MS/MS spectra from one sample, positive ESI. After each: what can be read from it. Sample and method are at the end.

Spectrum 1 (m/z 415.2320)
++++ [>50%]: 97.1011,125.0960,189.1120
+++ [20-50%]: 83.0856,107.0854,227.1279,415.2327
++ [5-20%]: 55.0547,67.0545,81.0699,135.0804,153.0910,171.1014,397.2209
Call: Ion formula C21H35O8+; adduct and structure open. Eluted at 4.6 min.
Peaks: m/z 55.0547 C4H7+; m/z 67.0545 C5H7+; m/z 81.0699 C6H9+; m/z 83.0856 C6H11+; m/z 97.1011 C7H13+; m/z 107.0854 C8H11+; m/z 125.0960 C8H13O+; m/z 135.0804 C9H11O+; m/z 153.0910 C9H13O2+; m/z 171.1014 C9H15O3+; m/z 189.1120 C9H17O4+; m/z 227.1279 C12H19O4+; m/z 397.2209 C21H33O7+ loss of H2O; m/z 415.2327 C21H35O8+ (precursor)

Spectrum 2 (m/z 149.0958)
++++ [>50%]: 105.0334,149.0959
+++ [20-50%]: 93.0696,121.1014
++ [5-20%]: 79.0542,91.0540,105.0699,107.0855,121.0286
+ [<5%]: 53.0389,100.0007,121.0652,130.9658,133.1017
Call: Ion formula C10H13O+; adduct and structure open. Eluted at 4.8 min.
Peaks: m/z 53.0389 C4H5+ loss of C6H8O; m/z 79.0542 C6H7+ loss of C4H6O; m/z 91.0540 C7H7+ loss of C3H6O; m/z 93.0696 C7H9+ loss of C3H4O; m/z 105.0334 C7H5O+ loss of C3H8; m/z 105.0699 C8H9+ loss of C2H4O; m/z 107.0855 C8H11+ loss of C2H2O; m/z 121.0652 C8H9O+ loss of C2H4; m/z 121.1014 C9H13+ loss of CO; m/z 149.0959 C10H13O+ (precursor)

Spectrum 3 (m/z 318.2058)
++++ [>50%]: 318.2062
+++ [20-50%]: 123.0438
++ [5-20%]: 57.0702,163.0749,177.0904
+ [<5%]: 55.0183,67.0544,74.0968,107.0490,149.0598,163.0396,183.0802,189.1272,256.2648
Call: Ion formula C19H28NO3+; adduct and structure open. Eluted at 5.0 min.
Peaks: m/z 55.0183 C3H3O+; m/z 57.0702 C4H9+; m/z 67.0544 C5H7+; m/z 74.0968 C4H12N+; m/z 107.0490 C7H7O+; m/z 123.0438 C7H7O2+; m/z 149.0598 C9H9O2+; m/z 163.0396 C9H7O3+; m/z 163.0749 C10H11O2+; m/z 177.0904 C11H13O2+; m/z 189.1272 C13H17O+; m/z 318.2062 C19H28NO3+ (precursor)

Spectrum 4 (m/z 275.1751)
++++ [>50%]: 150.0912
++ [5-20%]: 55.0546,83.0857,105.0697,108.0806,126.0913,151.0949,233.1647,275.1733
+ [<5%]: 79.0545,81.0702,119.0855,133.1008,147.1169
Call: Likely formula C16H22N2O2 ([M+H]+, ion C16H23N2O2+). Eluted at 4.9 min.
Peaks: m/z 55.0546 C4H7+; m/z 83.0857 C6H11+; m/z 105.0697 C8H9+; m/z 108.0806 C7H10N+; m/z 126.0913 C7H12NO+; m/z 133.1008 C10H13+; m/z 150.0912 C9H12NO+; m/z 233.1647 C14H21N2O+ loss of C2H2O; m/z 275.1733 C16H23N2O2+ (precursor)

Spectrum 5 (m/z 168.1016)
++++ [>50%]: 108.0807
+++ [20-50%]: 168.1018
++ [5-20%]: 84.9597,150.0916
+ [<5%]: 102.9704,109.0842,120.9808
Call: Likely formula C9H13NO2 ([M+H]+, ion C9H14NO2+). Eluted at 4.8 min.
Peaks: m/z 108.0807 C7H10N+ loss of C2H4O2; m/z 150.0916 C9H12NO+ loss of H2O; m/z 168.1018 C9H14NO2+ (precursor)

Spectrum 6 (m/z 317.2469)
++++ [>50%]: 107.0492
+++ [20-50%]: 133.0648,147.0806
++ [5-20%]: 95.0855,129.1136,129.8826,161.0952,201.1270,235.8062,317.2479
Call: Ion formula C21H33O2+; adduct and structure open. Eluted at 4.9 min.
Peaks: m/z 95.0855 C7H11+; m/z 107.0492 C7H7O+; m/z 133.0648 C9H9O+; m/z 147.0806 C10H11O+; m/z 161.0952 C11H13O+; m/z 201.1270 C14H17O+; m/z 317.2479 C21H33O2+ (precursor)

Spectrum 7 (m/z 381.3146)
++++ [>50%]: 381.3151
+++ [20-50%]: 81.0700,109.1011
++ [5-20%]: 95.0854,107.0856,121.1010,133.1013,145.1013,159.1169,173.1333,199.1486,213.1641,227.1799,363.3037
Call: Ion formula C27H41O+; adduct and structure open. Likely class: Steroids and steroid derivatives. Eluted at 5.0 min.
Peaks: m/z 81.0700 C6H9+; m/z 95.0854 C7H11+; m/z 107.0856 C8H11+; m/z 109.1011 C8H13+; m/z 121.1010 C9H13+; m/z 133.1013 C10H13+; m/z 145.1013 C11H13+; m/z 159.1169 C12H15+; m/z 173.1333 C13H17+; m/z 199.1486 C15H19+; m/z 213.1641 C16H21+; m/z 227.1799 C17H23+; m/z 363.3037 C27H39+ loss of H2O; m/z 381.3151 C27H41O+ (precursor)

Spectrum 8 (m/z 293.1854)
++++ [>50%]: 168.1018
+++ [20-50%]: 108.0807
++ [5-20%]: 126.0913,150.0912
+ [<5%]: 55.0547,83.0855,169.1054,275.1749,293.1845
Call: Ion formula C16H25N2O3+; adduct and structure open. Eluted at 4.8 min.
Peaks: m/z 83.0855 C6H11+; m/z 108.0807 C7H10N+; m/z 126.0913 C7H12NO+; m/z 150.0912 C9H12NO+; m/z 168.1018 C9H14NO2+; m/z 293.1845 C16H25N2O3+ (precursor)

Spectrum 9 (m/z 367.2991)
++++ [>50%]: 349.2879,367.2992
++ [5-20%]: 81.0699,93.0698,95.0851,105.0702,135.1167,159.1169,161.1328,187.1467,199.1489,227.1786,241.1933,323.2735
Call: Ion formula C26H39O+; adduct and structure open. Eluted at 4.8 min.
Peaks: m/z 81.0699 C6H9+; m/z 93.0698 C7H9+; m/z 95.0851 C7H11+; m/z 105.0702 C8H9+; m/z 135.1167 C10H15+; m/z 159.1169 C12H15+; m/z 161.1328 C12H17+; m/z 199.1489 C15H19+; m/z 227.1786 C17H23+; m/z 323.2735 C24H35+ loss of C2H4O; m/z 349.2879 C26H37+ loss of H2O; m/z 367.2992 C26H39O+ (precursor)

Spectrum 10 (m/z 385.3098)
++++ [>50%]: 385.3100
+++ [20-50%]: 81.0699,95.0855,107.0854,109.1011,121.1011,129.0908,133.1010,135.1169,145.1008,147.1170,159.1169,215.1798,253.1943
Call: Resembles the [M+H-H2O]+ spectrum of 24-oxocholesterol (LMST01010133) (CC(C)C(=O)CCC(C)C1CCC2C3CC=C4CC(O)CCC4(C)C3CCC12C, m/z 383.3308); the precursor differs by +O -CH2. Ion formula C26H41O2+. The link is tentative. Eluted at 4.8 min.
Peaks: m/z 81.0699 C6H9+; m/z 95.0855 C7H11+; m/z 107.0854 C8H11+; m/z 109.1011 C8H13+; m/z 121.1011 C9H13+; m/z 129.0908 C7H13O2+; m/z 133.1010 C10H13+; m/z 135.1169 C10H15+; m/z 145.1008 C11H13+; m/z 147.1170 C11H15+; m/z 159.1169 C12H15+; m/z 215.1798 C16H23+; m/z 253.1943 C19H25+; m/z 385.3100 C26H41O2+ (precursor)

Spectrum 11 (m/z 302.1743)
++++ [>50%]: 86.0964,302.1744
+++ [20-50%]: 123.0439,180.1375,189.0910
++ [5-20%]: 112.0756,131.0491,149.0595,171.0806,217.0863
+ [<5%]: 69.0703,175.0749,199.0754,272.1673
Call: Likely formula C18H23NO3 ([M+H]+, ion C18H24NO3+). Eluted at 4.5 min.
Structure candidates for C18H23NO3 [M+H]+, most likely first: O=C(C=CC=CCCc1ccc(O)c(O)c1)N1CCCCC1 (in silico): 0.22; not listed: 0.78
Peaks: m/z 69.0703 C5H9+; m/z 86.0964 C5H12N+; m/z 112.0756 C6H10NO+; m/z 123.0439 C7H7O2+; m/z 131.0491 C9H7O+; m/z 149.0595 C9H9O2+; m/z 171.0806 C12H11O+; m/z 175.0749 C11H11O2+; m/z 180.1375 C11H18NO+; m/z 189.0910 C12H13O2+; m/z 199.0754 C13H11O2+; m/z 217.0863 C13H13O3+ loss of C5H11N; m/z 302.1744 C18H24NO3+ (precursor)

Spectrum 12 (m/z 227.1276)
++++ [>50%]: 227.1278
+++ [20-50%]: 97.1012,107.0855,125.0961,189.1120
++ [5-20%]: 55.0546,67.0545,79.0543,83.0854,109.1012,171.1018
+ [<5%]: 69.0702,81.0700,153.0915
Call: Ion formula C12H19O4+; adduct and structure open. Eluted at 4.6 min.
Peaks: m/z 55.0546 C4H7+; m/z 67.0545 C5H7+; m/z 69.0702 C5H9+; m/z 79.0543 C6H7+; m/z 81.0700 C6H9+; m/z 83.0854 C6H11+; m/z 97.1012 C7H13+; m/z 107.0855 C8H11+; m/z 109.1012 C8H13+; m/z 125.0961 C8H13O+; m/z 153.0915 C9H13O2+ loss of C3H6O2; m/z 171.1018 C9H15O3+ loss of C3H4O; m/z 189.1120 C9H17O4+ loss of C3H2; m/z 227.1278 C12H19O4+ (precursor)

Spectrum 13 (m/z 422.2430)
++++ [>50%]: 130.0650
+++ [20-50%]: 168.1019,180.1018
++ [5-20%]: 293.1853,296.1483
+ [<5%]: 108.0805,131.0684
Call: Ion formula C25H32N3O3+; adduct and structure open. Eluted at 4.9 min.
Peaks: m/z 108.0805 C7H10N+; m/z 130.0650 C9H8N+; m/z 168.1019 C9H14NO2+; m/z 180.1018 C10H14NO2+; m/z 293.1853 C16H25N2O3+

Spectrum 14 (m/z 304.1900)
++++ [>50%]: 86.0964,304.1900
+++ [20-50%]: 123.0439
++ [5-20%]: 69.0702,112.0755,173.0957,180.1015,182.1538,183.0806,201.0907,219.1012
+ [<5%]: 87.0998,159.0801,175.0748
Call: Ion formula C18H26NO3+; adduct and structure open. Eluted at 4.6 min.
Peaks: m/z 69.0702 C5H9+; m/z 86.0964 C5H12N+; m/z 112.0755 C6H10NO+; m/z 123.0439 C7H7O2+; m/z 159.0801 C11H11O+; m/z 173.0957 C12H13O+; m/z 180.1015 C10H14NO2+; m/z 182.1538 C11H20NO+; m/z 201.0907 C13H13O2+; m/z 219.1012 C13H15O3+ loss of C5H11N; m/z 304.1900 C18H26NO3+ (precursor)

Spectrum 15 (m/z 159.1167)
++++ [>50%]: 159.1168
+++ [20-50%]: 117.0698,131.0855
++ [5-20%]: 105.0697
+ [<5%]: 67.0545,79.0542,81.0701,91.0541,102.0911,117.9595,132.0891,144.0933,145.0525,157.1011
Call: Ion formula C12H15+; adduct and structure open. Possibly formed in the source. Eluted at 4.4 min.
Peaks: m/z 79.0542 C6H7+ loss of C6H8; m/z 81.0701 C6H9+ loss of C6H6; m/z 91.0541 C7H7+ loss of C5H8; m/z 105.0697 C8H9+ loss of C4H6; m/z 117.0698 C9H9+ loss of C3H6; m/z 131.0855 C10H11+ loss of C2H4; m/z 159.1168 C12H15+ (precursor)

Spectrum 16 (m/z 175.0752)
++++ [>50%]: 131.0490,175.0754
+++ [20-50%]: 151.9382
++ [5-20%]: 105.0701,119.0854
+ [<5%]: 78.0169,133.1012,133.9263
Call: Ion formula C11H11O2+; adduct and structure open. Eluted at 5.0 min.
Peaks: m/z 105.0701 C8H9+ loss of C3H2O2; m/z 119.0854 C9H11+ loss of C2O2; m/z 131.0490 C9H7O+ loss of C2H4O; m/z 175.0754 C11H11O2+ (precursor)

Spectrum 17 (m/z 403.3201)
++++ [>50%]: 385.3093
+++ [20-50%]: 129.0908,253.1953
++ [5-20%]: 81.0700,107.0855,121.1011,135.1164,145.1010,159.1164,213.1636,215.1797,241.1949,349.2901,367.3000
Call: Ion formula C26H43O3+; adduct and structure open. Eluted at 4.8 min.
Peaks: m/z 81.0700 C6H9+; m/z 107.0855 C8H11+; m/z 121.1011 C9H13+; m/z 129.0908 C7H13O2+; m/z 135.1164 C10H15+; m/z 145.1010 C11H13+; m/z 159.1164 C12H15+; m/z 213.1636 C16H21+; m/z 215.1797 C16H23+; m/z 241.1949 C18H25+; m/z 367.3000 C26H39O+ loss of 2 H2O; m/z 385.3093 C26H41O2+ loss of H2O

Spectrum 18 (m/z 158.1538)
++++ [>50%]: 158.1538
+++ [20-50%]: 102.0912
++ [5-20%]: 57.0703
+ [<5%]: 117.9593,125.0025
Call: Likely formula C9H19NO ([M+H]+, ion C9H20NO+). Eluted at 4.6 min.
Peaks: m/z 57.0703 C4H9+; m/z 102.0912 C5H12NO+ loss of C4H8; m/z 158.1538 C9H20NO+ (precursor)

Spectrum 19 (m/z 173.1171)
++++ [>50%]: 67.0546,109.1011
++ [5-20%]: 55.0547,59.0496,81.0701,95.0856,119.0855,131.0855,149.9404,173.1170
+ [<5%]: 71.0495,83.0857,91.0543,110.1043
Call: Ion formula C9H17O3+; adduct and structure open. Eluted at 4.4 min.
Peaks: m/z 55.0547 C4H7+; m/z 59.0496 C3H7O+; m/z 67.0546 C5H7+; m/z 81.0701 C6H9+ loss of C3H8O3; m/z 95.0856 C7H11+ loss of C2H6O3; m/z 109.1011 C8H13+ loss of CH2O2 + H2O; m/z 119.0855 C9H11+ loss of 3 H2O; m/z 173.1170 C9H17O3+ (precursor)

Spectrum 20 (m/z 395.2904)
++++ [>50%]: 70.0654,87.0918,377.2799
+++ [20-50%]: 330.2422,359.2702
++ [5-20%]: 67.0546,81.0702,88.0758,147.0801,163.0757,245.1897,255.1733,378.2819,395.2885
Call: Likely formula C22H38N2O4 ([M+H]+, ion C22H39N2O4+). Eluted at 4.4 min.
Peaks: m/z 67.0546 C5H7+; m/z 70.0654 C4H8N+; m/z 81.0702 C6H9+; m/z 87.0918 C4H11N2+; m/z 88.0758 C4H10NO+; m/z 147.0801 C10H11O+; m/z 163.0757 C10H11O2+; m/z 245.1897 C17H25O+; m/z 330.2422 C21H32NO2+ loss of CH7NO2; m/z 359.2702 C22H35N2O2+ loss of 2 H2O; m/z 377.2799 C22H37N2O3+ loss of H2O; m/z 395.2885 C22H39N2O4+ (precursor)

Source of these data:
Organism or sample type: Homo sapiens
Instrument: Q Exactive
Material: stool
Method: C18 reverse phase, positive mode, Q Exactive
Time: visit 2
Extract: ethanol-water (9:1)
Treatment: sleep restriction/sleep loss
Project: ONR Primary - Stool
Accession: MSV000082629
